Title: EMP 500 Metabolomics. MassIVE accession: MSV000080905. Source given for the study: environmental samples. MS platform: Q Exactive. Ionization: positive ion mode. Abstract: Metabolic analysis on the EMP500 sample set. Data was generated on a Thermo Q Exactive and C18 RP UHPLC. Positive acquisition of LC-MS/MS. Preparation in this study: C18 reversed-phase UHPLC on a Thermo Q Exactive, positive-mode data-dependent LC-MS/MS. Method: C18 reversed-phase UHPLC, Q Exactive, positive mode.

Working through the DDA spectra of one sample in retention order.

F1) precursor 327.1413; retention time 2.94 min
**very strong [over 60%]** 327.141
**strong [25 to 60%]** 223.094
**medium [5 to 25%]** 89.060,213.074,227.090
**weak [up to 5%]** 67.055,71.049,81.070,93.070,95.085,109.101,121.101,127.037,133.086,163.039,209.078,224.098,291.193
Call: Main product ions: 227.090 C9H16NaO5+, 223.094 C10H16NaO4+, 213.074 C8H14NaO5+, 89.060 C4H9O2+. Ion C14H24NaO7+, likely [M+Na]+ of C14H24O7; structure open. Confidence 0.95.
Structure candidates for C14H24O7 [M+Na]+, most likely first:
  CCOC(=O)CC(C)OC(=O)CC(C)OC(=O)CC(C)O: 0.23
  6-[4-(4-hydroxybutanoyloxy)butanoyloxy]hexanoic acid, O=C(O)CCCCCOC(=O)CCCOC(=O)CCCO: 0.03
  something else: 0.74

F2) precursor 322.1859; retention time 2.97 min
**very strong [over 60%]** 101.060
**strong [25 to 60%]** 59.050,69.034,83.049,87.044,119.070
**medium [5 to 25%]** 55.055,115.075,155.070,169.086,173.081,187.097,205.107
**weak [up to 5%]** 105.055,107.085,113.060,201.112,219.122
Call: Peaks explained: 119.070 C5H11O3+, 101.060 C5H9O2+, 83.049 C5H7O+, 69.034 C4H5O+. Ion C14H28NO7+, likely [M+NH4]+ of C14H24O7; structure open. Likely class: Carboxylic acids and derivatives. Confidence 0.99.
Structure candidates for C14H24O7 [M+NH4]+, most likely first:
  COC(=O)CC(C)OC(=O)CC(C)OC(=O)CC(C)OC: 0.14
  CCC(CC(=O)OC(C)CC(=O)OC)OC(=O)CC(C)O (in silico): 0.03
  something else: 0.83

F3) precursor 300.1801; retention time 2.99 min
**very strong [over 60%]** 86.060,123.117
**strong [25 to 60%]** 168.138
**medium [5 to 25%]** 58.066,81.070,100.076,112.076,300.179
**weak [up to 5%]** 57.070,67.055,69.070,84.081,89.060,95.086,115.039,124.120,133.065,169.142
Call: Main product ions: 168.138 C10H18NO+, 123.117 C9H15+, 86.060 C4H8NO+, 58.066 C3H8N+. Ion formula C15H26NO5+; adduct and structure open. Confidence 1.00.

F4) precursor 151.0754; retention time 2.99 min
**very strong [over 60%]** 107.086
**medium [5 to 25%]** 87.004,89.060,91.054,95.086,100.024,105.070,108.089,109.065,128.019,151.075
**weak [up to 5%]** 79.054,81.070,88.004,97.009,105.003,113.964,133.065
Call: Fragments: 133.065 C9H9O+, 109.065 C7H9O+, 107.086 C8H11+, 105.070 C8H9+, 95.086 C7H11+, 91.054 C7H7+. Ion formula C9H11O2+; adduct and structure open. Likely class: Benzene and substituted derivatives. Confidence 1.00.

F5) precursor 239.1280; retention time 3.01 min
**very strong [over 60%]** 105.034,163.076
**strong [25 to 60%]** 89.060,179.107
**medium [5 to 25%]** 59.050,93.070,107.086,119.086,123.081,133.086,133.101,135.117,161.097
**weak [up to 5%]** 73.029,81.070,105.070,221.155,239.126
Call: Fragments: 163.076 C10H11O2+, 105.034 C7H5O+. Ion C13H19O4+, likely [M+H]+ of C13H18O4; structure open. Likely class: Benzene and substituted derivatives. Confidence 0.93.

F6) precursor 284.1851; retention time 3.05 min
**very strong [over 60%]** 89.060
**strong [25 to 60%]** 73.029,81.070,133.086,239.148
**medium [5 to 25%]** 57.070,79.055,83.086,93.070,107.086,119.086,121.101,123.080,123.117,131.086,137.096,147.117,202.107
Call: Main product ions: 202.107 C9H16NO4+, 121.101 C9H13+, 107.086 C8H11+, 83.086 C6H11+, 81.070 C6H9+, 73.029 C3H5O2+. Ion formula C15H26NO4+; adduct and structure open. Confidence 0.91.

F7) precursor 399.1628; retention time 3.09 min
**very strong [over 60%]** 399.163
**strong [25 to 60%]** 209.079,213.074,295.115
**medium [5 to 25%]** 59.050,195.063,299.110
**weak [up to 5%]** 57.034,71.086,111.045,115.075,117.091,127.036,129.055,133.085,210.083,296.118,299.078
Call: Main product ions: 295.115 C13H20NaO6+, 209.079 C9H14NaO4+. Ion C17H28NaO9+, likely [M+Na]+ of C17H28O9; structure open. Likely class: Carboxylic acids and derivatives. Confidence 0.98.
Structure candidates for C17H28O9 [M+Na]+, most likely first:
  COC(=O)CC(C)OC(=O)CC(C)OC(=O)CC(C)OC(=O)CC(C)O (in silico): 0.20
  something else: 0.80

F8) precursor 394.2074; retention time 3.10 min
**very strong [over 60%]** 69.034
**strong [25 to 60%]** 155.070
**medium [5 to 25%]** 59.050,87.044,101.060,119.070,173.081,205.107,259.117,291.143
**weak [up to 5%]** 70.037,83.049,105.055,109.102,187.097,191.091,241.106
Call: Peaks explained: 155.070 C8H11O3+, 87.044 C4H7O2+, 69.034 C4H5O+. Ion C17H32NO9+, likely [M+NH4]+ of C17H28O9; structure open. Likely class: Carboxylic acids and derivatives. Confidence 0.97.
Structure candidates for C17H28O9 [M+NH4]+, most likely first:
  COC(=O)CC(C)OC(=O)CC(C)OC(=O)CC(C)OC(=O)CC(C)O (in silico): 0.18
  something else: 0.82

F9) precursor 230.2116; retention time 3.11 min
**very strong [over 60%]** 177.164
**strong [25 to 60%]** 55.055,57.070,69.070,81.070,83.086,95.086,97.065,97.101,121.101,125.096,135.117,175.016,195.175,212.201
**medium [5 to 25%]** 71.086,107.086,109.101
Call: Main product ions: 177.164 C13H21+, 97.101 C7H13+, 95.086 C7H11+, 83.086 C6H11+. Ion formula C13H28NO2+; adduct and structure open. Confidence 0.92.

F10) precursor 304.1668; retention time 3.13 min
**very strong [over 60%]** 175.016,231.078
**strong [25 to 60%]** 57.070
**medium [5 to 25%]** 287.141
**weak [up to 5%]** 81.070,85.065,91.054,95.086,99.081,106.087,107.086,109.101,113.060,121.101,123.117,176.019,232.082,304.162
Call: Ion C14H27NO4P+, likely [M+NH4]+ of C14H23O4P; structure open. Confidence 0.96.
Structure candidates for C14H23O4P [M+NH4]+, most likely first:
  dibutyl phenyl phosphate, CCCCOP(=O)(OCCCC)Oc1ccccc1: 0.10
  (2,4-ditert-butylphenyl) dihydrogen phosphate, CC(C)(C)c1ccc(OP(=O)(O)O)c(C(C)(C)C)c1: 0.09
  (3,5-ditert-butylphenyl) dihydrogen phosphate, CC(C)(C)c1cc(OP(=O)(O)O)cc(C(C)(C)C)c1: 0.05
  something else: 0.76

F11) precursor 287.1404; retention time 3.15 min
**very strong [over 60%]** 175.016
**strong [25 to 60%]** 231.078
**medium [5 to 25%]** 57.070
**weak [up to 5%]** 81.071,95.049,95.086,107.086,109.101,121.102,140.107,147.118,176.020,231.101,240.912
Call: Assigned ions: 231.078 C10H16O4P+, 175.016 C6H8O4P+. Ion C14H24O4P+, likely [M+H]+ of C14H23O4P; structure open. Confidence 0.99.
Structure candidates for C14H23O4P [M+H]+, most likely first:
  (2,4-ditert-butylphenyl) dihydrogen phosphate, CC(C)(C)c1ccc(OP(=O)(O)O)c(C(C)(C)C)c1: 0.30
  (3,5-ditert-butylphenyl) dihydrogen phosphate, CC(C)(C)c1cc(OP(=O)(O)O)cc(C(C)(C)C)c1: 0.20
  something else: 0.50

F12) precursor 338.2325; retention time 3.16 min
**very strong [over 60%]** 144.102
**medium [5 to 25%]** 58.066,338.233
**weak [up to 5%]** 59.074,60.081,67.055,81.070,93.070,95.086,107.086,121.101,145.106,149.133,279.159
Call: Assigned ions: 144.102 C7H14NO2+, 58.066 C3H8N+. Ion formula C19H32NO4+; adduct and structure open. Likely class: Fatty Acyls. Confidence 1.00.

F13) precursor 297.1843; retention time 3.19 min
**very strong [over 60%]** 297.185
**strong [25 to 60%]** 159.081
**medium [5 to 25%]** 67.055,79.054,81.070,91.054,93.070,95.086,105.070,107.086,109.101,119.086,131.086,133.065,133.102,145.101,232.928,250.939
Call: Fragment formulas: 159.081 C11H11O+, 145.101 C11H13+, 133.065 C9H9O+, 119.086 C9H11+, 95.086 C7H11+, 81.070 C6H9+. Ion formula C20H25O2+; adduct and structure open. Confidence 0.98.

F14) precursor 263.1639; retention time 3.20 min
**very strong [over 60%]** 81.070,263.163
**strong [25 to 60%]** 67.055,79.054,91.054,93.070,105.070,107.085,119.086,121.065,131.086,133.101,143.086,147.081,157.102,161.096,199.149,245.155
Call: Peaks explained: 93.070 C7H9+, 81.070 C6H9+. Ion formula C16H23O3+; adduct and structure open. Confidence 1.00.

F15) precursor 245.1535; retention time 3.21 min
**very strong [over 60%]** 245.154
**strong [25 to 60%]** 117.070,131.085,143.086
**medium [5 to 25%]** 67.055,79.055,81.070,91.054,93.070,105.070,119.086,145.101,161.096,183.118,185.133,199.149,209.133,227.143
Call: Peaks explained: 143.086 C11H11+, 131.085 C10H11+, 117.070 C9H9+. Ion formula C16H21O2+; adduct and structure open. Confidence 1.00. Co-elutes with F14, which gives this ion as a fragment: possibly formed in the source.

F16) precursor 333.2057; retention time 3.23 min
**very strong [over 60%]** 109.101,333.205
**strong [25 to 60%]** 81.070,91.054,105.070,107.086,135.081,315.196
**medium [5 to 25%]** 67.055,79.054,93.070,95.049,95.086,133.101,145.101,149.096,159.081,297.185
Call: Ion formula C20H29O4+; adduct and structure open. Confidence 1.00.

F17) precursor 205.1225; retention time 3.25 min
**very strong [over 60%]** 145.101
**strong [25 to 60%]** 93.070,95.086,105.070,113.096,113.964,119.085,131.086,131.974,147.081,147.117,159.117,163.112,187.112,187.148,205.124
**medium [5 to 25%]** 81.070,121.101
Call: Fragments: 187.112 C13H15O+, 159.117 C12H15+, 147.117 C11H15+, 145.101 C11H13+, 131.086 C10H11+, 105.070 C8H9+. Ion formula C13H17O2+; adduct and structure open. Confidence 1.00.

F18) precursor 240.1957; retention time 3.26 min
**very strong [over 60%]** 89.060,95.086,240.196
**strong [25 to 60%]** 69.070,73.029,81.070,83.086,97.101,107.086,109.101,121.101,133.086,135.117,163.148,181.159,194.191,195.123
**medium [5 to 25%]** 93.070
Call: Fragments: 194.191 C13H24N+, 95.086 C7H11+, 81.070 C6H9+. Ion formula C14H26NO2+; adduct and structure open. Confidence 0.93.

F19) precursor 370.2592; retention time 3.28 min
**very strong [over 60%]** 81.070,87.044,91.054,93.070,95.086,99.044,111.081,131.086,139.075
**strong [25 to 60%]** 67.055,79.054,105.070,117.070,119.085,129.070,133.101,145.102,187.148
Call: Peaks explained: 99.044 C5H7O2+, 81.070 C6H9+. Ion formula C20H36NO5+; adduct and structure open. Confidence 1.00.

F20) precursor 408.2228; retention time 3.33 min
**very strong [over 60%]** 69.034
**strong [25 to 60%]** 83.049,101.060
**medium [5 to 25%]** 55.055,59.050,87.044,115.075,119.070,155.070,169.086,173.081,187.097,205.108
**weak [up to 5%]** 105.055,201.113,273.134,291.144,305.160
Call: Main product ions: 83.049 C5H7O+, 69.034 C4H5O+. Ion C18H34NO9+, likely [M+NH4]+ of C18H30O9; structure open. Likely class: Carboxylic acids and derivatives. Confidence 0.98.

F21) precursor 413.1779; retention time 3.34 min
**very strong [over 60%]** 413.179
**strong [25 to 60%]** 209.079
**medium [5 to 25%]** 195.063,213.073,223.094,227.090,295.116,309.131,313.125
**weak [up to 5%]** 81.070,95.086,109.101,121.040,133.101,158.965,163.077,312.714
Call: Assigned ions: 295.116 C13H20NaO6+, 227.090 C9H16NaO5+, 209.079 C9H14NaO4+. Ion C18H30NaO9+, likely [M+Na]+ of C18H30O9; structure open. Confidence 0.96.
Structure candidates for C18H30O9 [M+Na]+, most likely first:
  CCOC(=O)CC(C)OC(=O)CC(C)OC(=O)CC(C)OC(=O)CC(C)O (in silico): 0.19
  something else: 0.81

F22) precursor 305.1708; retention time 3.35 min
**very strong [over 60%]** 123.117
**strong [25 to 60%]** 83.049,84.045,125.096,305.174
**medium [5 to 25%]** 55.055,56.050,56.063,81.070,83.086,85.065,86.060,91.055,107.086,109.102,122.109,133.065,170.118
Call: Fragment formulas: 125.096 C8H13O+, 123.117 C9H15+, 84.045 C4H6NO+, 83.049 C5H7O+, 56.050 C3H6N+, 55.055 C4H7+. Formula only (level 4): C13H24N2O6, [M+H]+.

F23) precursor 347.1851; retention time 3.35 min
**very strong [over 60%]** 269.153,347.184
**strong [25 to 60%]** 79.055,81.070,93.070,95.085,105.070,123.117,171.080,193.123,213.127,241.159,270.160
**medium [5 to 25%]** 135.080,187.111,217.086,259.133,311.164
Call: Peaks explained: 269.153 C18H21O2+, 213.127 C15H17O+, 171.080 C12H11O+, 105.070 C8H9+, 95.085 C7H11+, 81.070 C6H9+. Ion formula C20H27O5+; adduct and structure open. Confidence 1.00.

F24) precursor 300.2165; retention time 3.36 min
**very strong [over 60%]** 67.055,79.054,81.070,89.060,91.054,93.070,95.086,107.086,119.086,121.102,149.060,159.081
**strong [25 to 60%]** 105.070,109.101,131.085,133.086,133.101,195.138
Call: Assigned ions: 149.060 C9H9O2+, 121.102 C9H13+, 107.086 C8H11+, 95.086 C7H11+, 93.070 C7H9+, 79.054 C6H7+. Best ion formula, uncertain: C16H30NO4+. Confidence 0.85.

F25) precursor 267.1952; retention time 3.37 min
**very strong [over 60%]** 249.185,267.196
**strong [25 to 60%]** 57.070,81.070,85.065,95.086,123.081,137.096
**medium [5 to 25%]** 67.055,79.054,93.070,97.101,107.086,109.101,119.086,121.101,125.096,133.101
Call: Assigned ions: 249.185 C16H25O2+, 137.096 C9H13O+, 123.081 C8H11O+. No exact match. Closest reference: FA 18:2;O3 ([M+H-2H2O]+ 293.2111), shifted by -26.0157 (-C2H2). 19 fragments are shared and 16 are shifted. Ion formula C16H27O3+. Treat the relationship as a lead only.

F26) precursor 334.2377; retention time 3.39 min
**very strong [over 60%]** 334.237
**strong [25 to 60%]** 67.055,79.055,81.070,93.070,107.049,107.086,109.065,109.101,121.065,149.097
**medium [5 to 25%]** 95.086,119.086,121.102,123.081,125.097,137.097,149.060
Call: Main product ions: 149.097 C10H13O+, 121.065 C8H9O+, 109.065 C7H9O+, 107.086 C8H11+, 93.070 C7H9+, 81.070 C6H9+. Ion C20H32NO3+, likely [M+NH4]+ of C20H28O3; structure open. Confidence 0.97.

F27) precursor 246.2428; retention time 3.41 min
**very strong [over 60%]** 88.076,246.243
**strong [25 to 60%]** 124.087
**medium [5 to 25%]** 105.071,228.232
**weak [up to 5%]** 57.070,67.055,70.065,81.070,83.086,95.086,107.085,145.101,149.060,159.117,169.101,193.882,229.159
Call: Ion formula C14H32NO2+; adduct and structure open. Confidence 1.00.

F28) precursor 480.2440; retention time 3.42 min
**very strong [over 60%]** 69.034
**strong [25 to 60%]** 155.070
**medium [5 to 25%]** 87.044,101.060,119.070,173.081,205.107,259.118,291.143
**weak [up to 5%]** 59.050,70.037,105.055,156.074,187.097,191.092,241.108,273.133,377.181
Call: Assigned ions: 155.070 C8H11O3+, 69.034 C4H5O+. Ion C21H38NO11+, likely [M+NH4]+ of C21H34O11; structure open. Likely class: Carboxylic acids and derivatives. Confidence 0.99.
Structure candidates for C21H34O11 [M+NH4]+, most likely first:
  COC(=O)CC(C)OC(=O)CC(C)OC(=O)CC(C)OC(=O)CC(C)OC(=O)CC(C)O (in silico): 0.20
  something else: 0.80

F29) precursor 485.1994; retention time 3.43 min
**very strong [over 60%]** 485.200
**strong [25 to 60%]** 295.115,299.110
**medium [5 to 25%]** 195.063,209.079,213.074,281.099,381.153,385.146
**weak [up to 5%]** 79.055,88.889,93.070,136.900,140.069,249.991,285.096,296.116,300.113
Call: Peaks explained: 299.110 C12H20NaO7+, 295.115 C13H20NaO6+. Ion C21H34NaO11+, likely [M+Na]+ of C21H34O11; structure open. Likely class: Carboxylic acids and derivatives. Confidence 1.00.
Structure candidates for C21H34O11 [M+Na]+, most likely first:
  COC(=O)CC(C)OC(=O)CC(C)OC(=O)CC(C)OC(=O)CC(C)OC(=O)CC(C)O (in silico): 0.23
  something else: 0.77
